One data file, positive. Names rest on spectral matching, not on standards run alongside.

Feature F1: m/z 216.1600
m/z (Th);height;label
159.1214;0.10;
158.1179;1.00;C8H16NO2+
130.1228;0.08;C7H16NO+
112.1124;0.38;C7H14N+
102.0550;0.14;C4H8NO2+
86.0963;0.08;C5H12N+
Ion C11H22NO3+, likely [M+H]+ of C11H21NO3; structure open. Class: Carboxylic acids and derivatives. (p = 0.99). Observed at 330 s.
Structure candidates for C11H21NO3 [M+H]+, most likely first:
  0.38 CCC(C)C(NC(C)CC(C)=O)C(=O)O
  0.03 CC(=O)CC(C)NC(CC(C)C)C(=O)O
  0.59 other

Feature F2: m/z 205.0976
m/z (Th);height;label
189.0746;0.10;
188.0711;0.93;C11H10NO2+
170.0609;0.07;C11H8NO+
159.0919;0.11;C10H11N2+ tryptophan immonium
147.0637;0.10;
146.0604;1.00;C9H8NO+
144.0810;0.21;C10H10N+
143.0733;0.13;C10H9N+•
142.0655;0.07;C10H8N+
132.0809;0.10;C9H10N+
130.0654;0.11;C9H8N+ indolylmethyl (quinolinium)
118.0652;0.30;C8H8N+
117.0576;0.22;C8H7N+•
115.0546;0.27;C9H7+
91.0544;0.27;C7H7+
Level 2: Tryptophan | C11H12N2O2 | [M+H]+ | NC(Cc1c[nH]c2ccccc12)C(=O)O. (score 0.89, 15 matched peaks). Observed at 352 s.

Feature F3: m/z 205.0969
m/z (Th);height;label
189.0738;0.11;
188.0710;0.90;C11H10NO2+
170.0604;0.08;C11H8NO+
159.0921;0.13;C10H11N2+ tryptophan immonium
147.0636;0.09;
146.0602;1.00;C9H8NO+
144.0810;0.24;C10H10N+
143.0727;0.13;C10H9N+•
142.0655;0.09;C10H8N+
132.0809;0.10;C9H10N+
130.0653;0.11;C9H8N+ indolylmethyl (quinolinium)
118.0652;0.30;C8H8N+
117.0575;0.19;C8H7N+•
115.0544;0.26;C9H7+
91.0544;0.27;C7H7+
Putatively Tryptophan (C11H12N2O2, [M+H]+): c1(CC(N)C(=O)O)c[nH]c2ccccc12. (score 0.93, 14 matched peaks). Observed at 356 s.

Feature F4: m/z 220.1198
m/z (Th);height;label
220.1198;0.65;C10H14N5O+ precursor
137.0648;0.05;
136.0620;1.00;C5H6N5+
119.0354;0.18;C5H3N4+
Composition C10H14N5O+; not identified further. Class: Imidazopyrimidines. (p = 1.00). Observed at 349 s.

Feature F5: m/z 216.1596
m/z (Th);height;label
159.1216;0.09;
158.1180;1.00;C8H16NO2+
130.1230;0.10;C7H16NO+
113.1154;0.04;
112.1122;0.42;C7H14N+
102.0551;0.16;C4H8NO2+
86.0961;0.09;C5H12N+
Ion C11H22NO3+, likely [M+H]+ of C11H21NO3; structure open. Class: Carboxylic acids and derivatives. (p = 0.99). Observed at 329 s.
Structure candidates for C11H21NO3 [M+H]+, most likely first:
  0.38 CCC(C)C(NC(C)CC(C)=O)C(=O)O
  0.03 CC(=O)CC(C)NC(CC(C)C)C(=O)O
  0.59 other

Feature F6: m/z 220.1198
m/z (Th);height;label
220.1200;0.66;C10H14N5O+ precursor
137.0650;0.06;
136.0621;1.00;C5H6N5+
119.0356;0.19;C5H3N4+
Composition C10H14N5O+; not identified further. (p = 1.00). Observed at 347 s.

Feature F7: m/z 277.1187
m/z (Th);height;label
277.1187;0.05;C14H17N2O4+ precursor
136.0757;0.11;C8H10NO+
132.0655;0.79;C5H10NO3+
120.0808;1.00;C8H10N+
107.0494;0.07;C7H7O+
103.0544;0.27;C8H7+
91.0543;0.07;C7H7+
86.0599;0.21;C4H8NO+
77.0387;0.07;C6H5+
68.0494;0.07;C4H6N+
Best ion formula, uncertain: C14H17N2O4+. (p = 0.71). Observed at 351 s.

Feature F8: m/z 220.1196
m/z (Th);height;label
220.1197;0.70;C10H14N5O+ precursor
137.0652;0.07;
136.0620;1.00;C5H6N5+
119.0352;0.21;C5H3N4+
Composition C10H14N5O+; not identified further. Class: Imidazopyrimidines. (p = 1.00). Observed at 344 s.

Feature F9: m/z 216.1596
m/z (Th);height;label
159.1208;0.07;
158.1181;1.00;C8H16NO2+
130.1227;0.09;C7H16NO+
112.1124;0.46;C7H14N+
102.0554;0.19;C4H8NO2+
86.0965;0.09;C5H12N+
Ion C11H22NO3+, likely [M+H]+ of C11H21NO3; structure open. (p = 0.99). Observed at 356 s.
Structure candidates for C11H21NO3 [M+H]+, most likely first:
  0.38 CCC(C)C(NC(C)CC(C)=O)C(=O)O
  0.03 CC(=O)CC(C)NC(CC(C)C)C(=O)O
  0.59 other

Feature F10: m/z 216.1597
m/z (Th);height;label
159.1215;0.09;
158.1180;1.00;C8H16NO2+
130.1232;0.11;C7H16NO+
112.1125;0.52;C7H14N+
86.0966;0.13;C5H12N+
69.0699;0.06;C5H9+
Ion C11H22NO3+, likely [M+H]+ of C11H21NO3; structure open. (p = 0.99). Observed at 341 s.
Structure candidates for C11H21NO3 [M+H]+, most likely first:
  0.38 CCC(C)C(NC(C)CC(C)=O)C(=O)O
  0.03 CC(=O)CC(C)NC(CC(C)C)C(=O)O
  0.59 other

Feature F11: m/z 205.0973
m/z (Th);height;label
189.0739;0.11;
188.0709;0.93;C11H10NO2+
170.0602;0.11;C11H8NO+
159.0920;0.13;C10H11N2+ tryptophan immonium
147.0634;0.10;
146.0602;1.00;C9H8NO+
144.0805;0.24;C10H10N+
143.0730;0.15;C10H9N+•
142.0650;0.05;C10H8N+
132.0806;0.10;C9H10N+
130.0650;0.14;C9H8N+ indolylmethyl (quinolinium)
118.0648;0.31;C8H8N+
117.0573;0.22;C8H7N+•
116.0589;0.04;
115.0542;0.26;C9H7+
91.0543;0.29;C7H7+
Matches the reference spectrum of Tryptophan. Formula C11H12N2O2, ion [M+H]+, structure NC(Cc1c[nH]c2ccccc12)C(=O)O. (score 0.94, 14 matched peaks). Observed at 351 s.

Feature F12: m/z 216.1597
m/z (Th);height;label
159.1212;0.08;
158.1177;1.00;C8H16NO2+
130.1227;0.12;C7H16NO+
113.1154;0.05;
112.1121;0.52;C7H14N+
86.0965;0.10;C5H12N+
69.0697;0.05;C5H9+
Ion C11H22NO3+, likely [M+H]+ of C11H21NO3; structure open. (p = 0.99). Observed at 343 s.
Structure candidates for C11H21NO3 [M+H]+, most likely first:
  0.38 CCC(C)C(NC(C)CC(C)=O)C(=O)O
  0.03 CC(=O)CC(C)NC(CC(C)C)C(=O)O
  0.59 other

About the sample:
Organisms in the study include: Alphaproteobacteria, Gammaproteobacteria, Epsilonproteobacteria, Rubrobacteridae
Mass spectrometer: maXis
Preparation in this study: Cultures (100 mL, mostly ASW/HD 1:10) grown 3-5 days; biomass extracted with acetone, reconstituted in acetonitrile; UPLC C18 column, positive ESI, Bruker maXis HD QToF, data-dependent MS/MS.
Extract: acetone extract of biomass
Method: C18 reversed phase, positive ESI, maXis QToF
Material: bacterial cells
Study: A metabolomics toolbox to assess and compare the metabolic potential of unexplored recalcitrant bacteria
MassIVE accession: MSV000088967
